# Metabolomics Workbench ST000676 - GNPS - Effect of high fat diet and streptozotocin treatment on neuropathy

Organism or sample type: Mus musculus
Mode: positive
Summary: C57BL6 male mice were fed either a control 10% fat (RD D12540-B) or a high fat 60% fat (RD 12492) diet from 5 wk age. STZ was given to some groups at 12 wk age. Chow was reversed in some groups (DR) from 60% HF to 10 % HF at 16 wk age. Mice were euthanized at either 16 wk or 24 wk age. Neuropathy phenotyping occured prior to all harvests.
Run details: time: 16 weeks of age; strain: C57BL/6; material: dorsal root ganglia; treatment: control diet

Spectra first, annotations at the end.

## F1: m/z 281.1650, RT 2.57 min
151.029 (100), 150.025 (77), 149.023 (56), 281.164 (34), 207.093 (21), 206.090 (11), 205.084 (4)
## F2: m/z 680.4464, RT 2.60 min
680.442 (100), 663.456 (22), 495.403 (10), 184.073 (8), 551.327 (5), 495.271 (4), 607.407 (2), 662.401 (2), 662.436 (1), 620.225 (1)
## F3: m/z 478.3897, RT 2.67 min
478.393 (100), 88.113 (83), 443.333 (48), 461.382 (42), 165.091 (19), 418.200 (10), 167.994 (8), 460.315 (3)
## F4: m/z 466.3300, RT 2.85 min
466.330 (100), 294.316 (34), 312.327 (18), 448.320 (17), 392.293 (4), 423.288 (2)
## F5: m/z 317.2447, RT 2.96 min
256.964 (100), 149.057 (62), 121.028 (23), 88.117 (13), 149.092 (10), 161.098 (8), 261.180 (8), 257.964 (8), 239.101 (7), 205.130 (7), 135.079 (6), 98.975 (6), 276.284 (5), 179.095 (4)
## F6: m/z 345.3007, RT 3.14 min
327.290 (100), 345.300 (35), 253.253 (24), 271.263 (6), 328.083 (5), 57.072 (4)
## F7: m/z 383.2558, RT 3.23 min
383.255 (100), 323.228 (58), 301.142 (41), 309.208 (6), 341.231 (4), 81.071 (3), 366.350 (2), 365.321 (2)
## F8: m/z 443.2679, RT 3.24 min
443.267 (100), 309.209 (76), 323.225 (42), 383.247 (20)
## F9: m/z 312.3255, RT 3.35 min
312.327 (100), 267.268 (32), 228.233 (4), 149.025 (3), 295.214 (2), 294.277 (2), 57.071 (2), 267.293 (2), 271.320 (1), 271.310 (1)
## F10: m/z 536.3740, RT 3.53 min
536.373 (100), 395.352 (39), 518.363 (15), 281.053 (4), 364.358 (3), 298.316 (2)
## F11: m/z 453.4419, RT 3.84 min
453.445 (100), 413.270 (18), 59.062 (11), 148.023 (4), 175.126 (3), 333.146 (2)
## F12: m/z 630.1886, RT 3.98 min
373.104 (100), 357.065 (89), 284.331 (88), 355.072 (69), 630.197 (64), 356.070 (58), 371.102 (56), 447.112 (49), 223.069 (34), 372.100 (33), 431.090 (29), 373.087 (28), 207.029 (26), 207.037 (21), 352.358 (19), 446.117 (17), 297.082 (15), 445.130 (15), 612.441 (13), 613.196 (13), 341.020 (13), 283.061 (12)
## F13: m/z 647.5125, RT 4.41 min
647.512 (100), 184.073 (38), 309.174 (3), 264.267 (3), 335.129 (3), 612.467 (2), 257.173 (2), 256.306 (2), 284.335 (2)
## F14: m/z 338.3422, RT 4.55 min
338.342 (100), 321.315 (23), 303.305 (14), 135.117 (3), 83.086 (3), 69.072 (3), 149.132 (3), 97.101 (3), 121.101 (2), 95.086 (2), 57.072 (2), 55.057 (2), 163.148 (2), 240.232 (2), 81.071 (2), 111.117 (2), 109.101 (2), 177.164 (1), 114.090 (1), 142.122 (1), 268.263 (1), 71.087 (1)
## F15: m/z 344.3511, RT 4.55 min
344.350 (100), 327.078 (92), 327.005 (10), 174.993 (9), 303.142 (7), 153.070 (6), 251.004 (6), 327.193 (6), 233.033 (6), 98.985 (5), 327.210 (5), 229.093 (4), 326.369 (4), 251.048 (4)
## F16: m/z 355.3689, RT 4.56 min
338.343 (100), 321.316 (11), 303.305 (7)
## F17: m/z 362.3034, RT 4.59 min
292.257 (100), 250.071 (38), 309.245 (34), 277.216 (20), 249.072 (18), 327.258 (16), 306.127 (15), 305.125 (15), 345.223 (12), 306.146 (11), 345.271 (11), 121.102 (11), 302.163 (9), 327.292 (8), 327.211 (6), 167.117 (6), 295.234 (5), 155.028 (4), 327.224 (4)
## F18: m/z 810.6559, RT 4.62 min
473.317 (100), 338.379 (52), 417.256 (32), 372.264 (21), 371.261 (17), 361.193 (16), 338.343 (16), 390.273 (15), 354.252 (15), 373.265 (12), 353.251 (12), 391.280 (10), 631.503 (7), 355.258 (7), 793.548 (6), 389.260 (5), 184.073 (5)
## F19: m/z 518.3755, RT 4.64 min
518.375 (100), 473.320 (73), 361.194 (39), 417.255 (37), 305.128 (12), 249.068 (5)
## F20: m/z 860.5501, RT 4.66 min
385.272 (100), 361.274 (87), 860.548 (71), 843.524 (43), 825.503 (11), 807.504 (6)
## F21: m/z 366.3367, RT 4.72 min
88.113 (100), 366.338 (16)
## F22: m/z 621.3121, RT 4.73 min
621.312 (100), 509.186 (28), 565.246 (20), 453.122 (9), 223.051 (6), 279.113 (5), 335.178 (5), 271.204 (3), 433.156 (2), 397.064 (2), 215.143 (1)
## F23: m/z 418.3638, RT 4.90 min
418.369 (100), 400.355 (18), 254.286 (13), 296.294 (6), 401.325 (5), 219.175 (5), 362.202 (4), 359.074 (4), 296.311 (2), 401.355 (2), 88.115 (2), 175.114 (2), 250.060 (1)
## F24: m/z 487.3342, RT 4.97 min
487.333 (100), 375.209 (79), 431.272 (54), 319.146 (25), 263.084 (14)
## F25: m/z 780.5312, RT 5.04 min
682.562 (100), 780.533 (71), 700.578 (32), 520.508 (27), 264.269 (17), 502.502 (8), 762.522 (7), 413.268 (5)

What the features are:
F1 (281.1650): Not annotated.
F2 (680.4464): Unknown.
F3 (478.3897): No annotation.
F4 (466.3300): C23H49NO6P+; most likely C23H48NO6P as [M+H]+. No structure assigned. Class: Glycerophospholipids. (p = 0.98).
Peaks: 294.316: C20H40N+ (loss of C3H9O6P) | 312.327: C20H42NO+ (loss of C3H7O5P) | 392.293: C20H43NO4P+ (loss of C3H6O2) | 423.288: C21H44O6P+ (loss of C2H5N) | 448.320: C23H47NO5P+ (loss of H2O) | 466.330: precursor
F5 (317.2447): No confident match or formula.
F6 (345.3007): The ion is C20H41O4+. Class: Glycerolipids.
Peaks: 253.253: C17H33O+ (loss of C3H8O3) | 271.263: C17H35O2+ (loss of C3H6O2) | 327.290: C20H39O3+ (loss of H2O) | 345.300: precursor
F7 (383.2558): No confident match or formula.
F8 (443.2679): No annotation.
F9 (312.3255): C20H42NO+; most likely C20H41NO as [M+H]+. No structure assigned.
Peaks: 57.071: C4H9+ | 228.233: C14H30NO+ (loss of C6H12) | 267.268: C18H35O+ (loss of C2H7N) | 312.327: precursor
F10 (536.3740): LPE 22:1, C27H54NO7P, [M+H]+; lysophosphatidylethanolamine by its class-specific fragments.
Peaks: 364.358: C24H46NO+ (loss of C3H9O6P) | 395.352: C25H47O3+ (loss of C2H8NO4P) | 518.363: C27H53NO6P+ (loss of H2O) | 536.373: precursor
F11 (453.4419): Unknown.
F12 (630.1886): Not annotated.
F13 (647.5125): Fragments are those of a sphingomyelin. Mass fits SM 30:1;O2, C35H71N2O6P, as [M+H]+.
Peaks: 184.073: C5H15NO4P+ | 264.267: C18H34N+ | 647.512: precursor
F14 (338.3422): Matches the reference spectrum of FA 22:1 amide: C22H43NO, ion [M+H]+. Compound class: fatty acid amide. Co-elutes with F16, which gives this ion as a fragment: possibly formed in the source.
Peaks: 83.086: C6H11+ | 95.086: C7H11+ | 97.101: C7H13+ | 109.101: C8H13+ | 111.117: C8H15+ | 114.090: C6H12NO+ | 121.101: C9H13+ | 135.117: C10H15+ | 142.122: C8H16NO+ (loss of C14H28) | 149.132: C11H17+ (loss of C11H27NO) | 163.148: C12H19+ (loss of C10H25NO) | 177.164: C13H21+ (loss of C9H23NO) | 240.232: C15H30NO+ (loss of C7H14) | 268.263: C17H34NO+ (loss of C5H10) | 303.305: C22H39+ (loss of H2O + NH3) | 321.315: C22H41O+ (loss of NH3) | 338.342: precursor
F15 (344.3511): No confident match or formula.
F16 (355.3689): The ion is C22H47N2O+.
Peaks: 338.343: C22H44NO+ (loss of NH3)
F17 (362.3034): Unassigned.
F18 (810.6559): Unknown.
F19 (518.3755): No annotation.
F20 (860.5501): Best ion formula, uncertain: C48H79NO10P+.
Peaks: 361.274: C23H37O3+ | 825.503: C48H74O9P+ (loss of H2O + NH3) | 860.548: precursor
F21 (366.3367): The ion is C23H44NO2+. (p = 0.99).
Peaks: 88.113: C5H14N+ | 366.338: precursor
Candidates for C23H43NO2 [M+H]+, with the chance of each: N-pentyl-11-[(2S,3R)-3-pentyloxiran-2-yl]undec-9-enamide, CCCCCNC(=O)CCCCCCCC=CCC1OC1CCCCC, p=0.25 | other, p=0.75
F22 (621.3121): C33H51O7P2+; most likely C33H50O7P2 as [M+H]+. No structure assigned. Class: Benzene and substituted derivatives. (p = 0.94).
Peaks: 215.143: C15H19O+ | 223.051: C11H12O3P+ | 271.204: C19H27O+ | 433.156: C19H31O7P2+ (loss of C14H20) | 453.122: C21H27O7P2+ (loss of C12H24) | 509.186: C25H35O7P2+ (loss of C8H16) | 565.246: C29H43O7P2+ (loss of C4H8) | 621.312: precursor
Candidates for C33H50O7P2 [M+H]+, with the chance of each: CC(C)(C)c1ccc(OP2OCC3(CO2)COP(=O)(Oc2ccc(C(C)(C)C)cc2C(C)(C)C)OC3)c(C(C)(C)C)c1, p=0.30 | CC(C)(C)c1ccc(OP2(=O)OCC3(CO2)COP(=O)(c2ccc(C(C)(C)C)cc2C(C)(C)C)OC3)c(C(C)(C)C)c1 (in silico), p=0.04 | other, p=0.66
F23 (418.3638): Unassigned.
F24 (487.3342): C30H48O3P+; most likely C30H47O3P as [M+H]+. No structure assigned. Class: Benzene and substituted derivatives. (p = 0.98).
Peaks: 319.146: C18H24O3P+ (loss of C12H24) | 375.209: C22H32O3P+ (loss of C8H16) | 431.272: C26H40O3P+ (loss of C4H8) | 487.333: precursor
Candidates for C30H47O3P [M+H]+, with the chance of each: CCP(=O)(Oc1ccc(C(C)(C)C)cc1C(C)(C)C)Oc1ccc(C(C)(C)C)cc1C(C)(C)C (in silico), p=0.08 | bis(2,4-ditert-butyl-6-methylphenyl) hydrogen phosphite, Cc1cc(C(C)(C)C)cc(C(C)(C)C)c1OP(O)Oc1c(C)cc(C(C)(C)C)cc1C(C)(C)C, p=0.06 | bis(2,4-ditert-butylphenyl) ethyl phosphite, CCOP(Oc1ccc(C(C)(C)C)cc1C(C)(C)C)Oc1ccc(C(C)(C)C)cc1C(C)(C)C, p=0.04 | bis(2,6-ditert-butyl-4-methylphenyl) hydrogen phosphite, Cc1cc(C(C)(C)C)c(OP(O)Oc2c(C(C)(C)C)cc(C)cc2C(C)(C)C)c(C(C)(C)C)c1, p=0.04 | other, p=0.78
F25 (780.5312): C40H78NO11S+; most likely C40H77NO11S as [M+H]+. No structure assigned. Class: Sphingolipids. (p = 0.96).
Peaks: 264.269: C18H34N+ | 413.268: C26H37O4+ | 520.508: C34H66NO2+ | 682.562: C40H76NO7+ (loss of H2O4S) | 762.522: C40H76NO10S+ (loss of H2O) | 780.533: precursor
